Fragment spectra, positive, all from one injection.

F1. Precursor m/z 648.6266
264.268  100 = C18H34N+; 262.252  33 = C18H32N+; 282.278  24 = C18H36NO+; 646.615  14; 280.264  14 = C18H34NO+; 263.257  11; 631.608  10 = C42H79O3+ (loss of NH3); 265.272  9; 432.314  8; 311.334  8; 283.301  8 = C19H39O+; 380.443  8; 191.135  8; 396.364  8
-> [M+H]+ of Cer 42:2;O2, C42H81NO3 (rule-based lipid annotation). Observed at 616 s.

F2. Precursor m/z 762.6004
184.072  100 = C5H15NO4P+; 186.078  17; 185.075  15; 164.006  13; 137.105  8; 483.390  8; 645.540  7 = C41H74O3P+; 760.606  7; 288.200  7; 98.985  7 = H4O4P+; 524.881  7; 146.085  7; 364.155  7; 308.324  7
-> Level 3: PC 34:0 | C42H84NO8P | [M+H]+. Observed at 632 s.

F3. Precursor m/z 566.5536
264.268  100 = C18H34N+; 282.280  59 = C18H36NO+; 310.309  20 = C20H40NO+; 252.267  19 = C17H34N+; 265.272  16; 283.284  14; 299.306  13; 327.335  10; 281.293  10; 564.522  9; 236.236  8 = C16H30N+; 284.284  8; 309.325  7; 328.339  6
-> [M+H]+ of Cer 18:1;O2/18:0, C36H71NO3 (rule-based lipid annotation). Observed at 658 s.

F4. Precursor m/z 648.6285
264.268  100 = C18H34N+; 282.279  45 = C18H36NO+; 263.261  27; 252.264  25; 265.275  24; 280.265  21 = C18H34NO+; 646.932  21; 262.253  20 = C18H32N+; 82.061  19; 588.423  15; 250.262  14; 251.259  14; 266.287  14; 646.619  14
-> Level 3: Cer 18:1;O2/24:1 | C42H81NO3 | [M+H]+. Observed at 625 s.

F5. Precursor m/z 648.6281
264.266  100; 262.250  35; 265.272  20; 282.278  18 = C18H36NO+; 252.271  16 = C17H34N+; 263.259  14; 646.436  12; 612.609  9 = C42H78NO+ (loss of 2 H2O); 631.618  8; 161.129  6; 549.480  6; 227.262  6; 281.267  6; 114.053  6
-> Fragments are those of a ceramide. Mass fits Cer 42:2;O2, C42H81NO3, as [M+H]+. Sum composition; the individual chains are not resolved. Observed at 604 s.

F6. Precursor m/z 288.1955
175.062  100; 288.196  92 = C18H26NO2+ precursor; 186.055  72; 188.069  63 = C11H10NO2+; 146.061  30 = C9H8NO+; 176.067  24; 147.065  23; 286.179  16; 200.071  12; 189.076  8; 184.078  7; 186.090  7 = C12H12NO+; 162.053  6; 202.085  6 = C12H12NO2+ (loss of C6H14)
-> Composition C18H26NO2+; not identified further. Likely class: Quinolines and derivatives. Confidence 1.00. Observed at 750 s.

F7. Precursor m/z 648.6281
264.270  100 = C18H34N+; 265.274  42; 262.252  38 = C18H32N+; 646.625  20; 252.271  19; 266.270  17; 292.311  17; 280.269  16; 118.057  14; 282.280  14 = C18H36NO+; 633.633  14; 264.323  13; 645.460  13; 630.614  13 = C42H80NO2+ (loss of H2O)
-> Level 3: Cer 42:2;O2 | C42H81NO3 | [M+H]+. Observed at 637 s.

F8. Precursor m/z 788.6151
184.073  100 = C5H15NO4P+; 785.510  15; 786.016  14; 788.617  14 = C44H87NO8P+ precursor; 115.074  12; 233.170  11; 549.503  10 = C32H70O4P+; 786.510  8; 648.651  8; 195.003  8; 185.081  8 = C9H13O4+; 787.026  7; 355.254  7; 261.171  7 = C13H25O5+
-> Fragments are those of a phosphatidylcholine. Mass fits PC 36:1, C44H86NO8P, as [M+H]+. Observed at 626 s.

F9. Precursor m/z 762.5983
184.074  100 = C5H15NO4P+; 185.074  13; 83.085  10 = C6H11+; 313.917  9; 377.261  8; 126.053  8; 172.791  8; 450.831  8; 117.088  7; 186.073  7; 365.115  7; 299.065  7; 704.590  7 = C40H83NO6P+ (loss of C2H2O2); 98.981  7
-> phosphatidylcholine; PC 34:0; C42H84NO8P; [M+H]+. Sum composition; the individual chains are not resolved. Observed at 483 s.

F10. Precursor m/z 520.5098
264.268  100 = C18H34N+; 265.270  28; 282.280  25 = C18H36NO+; 252.271  14; 256.268  5; 407.992  5; 502.501  4 = C34H64NO+ (loss of H2O); 109.100  4 = C8H13+; 262.730  4; 213.852  4; 518.332  4; 111.113  4; 361.925  4; 208.175  4
-> ceramide; Cer 18:1;O2/16:0; C34H67NO3; [M+H-H2O]+. Double-bond positions are not determined. Observed at 754 s.

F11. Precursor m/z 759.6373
184.073  100 = C5H15NO4P+; 185.078  15; 227.187  14; 161.096  13 = C11H13O+; 176.189  12; 659.708  11; 402.306  11; 322.266  11; 701.502  11; 395.308  11; 500.889  10; 267.820  10; 177.111  10; 495.038  9
-> Fragments are those of a sphingomyelin. Mass fits SM 38:1;O2, C43H87N2O6P, as [M+H]+. Observed at 482 s.

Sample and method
Source given for the study: Homo sapiens
Mass spectrometer: maXis
Study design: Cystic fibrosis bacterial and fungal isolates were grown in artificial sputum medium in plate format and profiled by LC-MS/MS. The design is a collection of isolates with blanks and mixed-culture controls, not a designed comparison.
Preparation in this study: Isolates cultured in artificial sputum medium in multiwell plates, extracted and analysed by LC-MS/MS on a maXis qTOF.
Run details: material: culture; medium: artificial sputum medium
Project: CF Strains ASM Media
Repository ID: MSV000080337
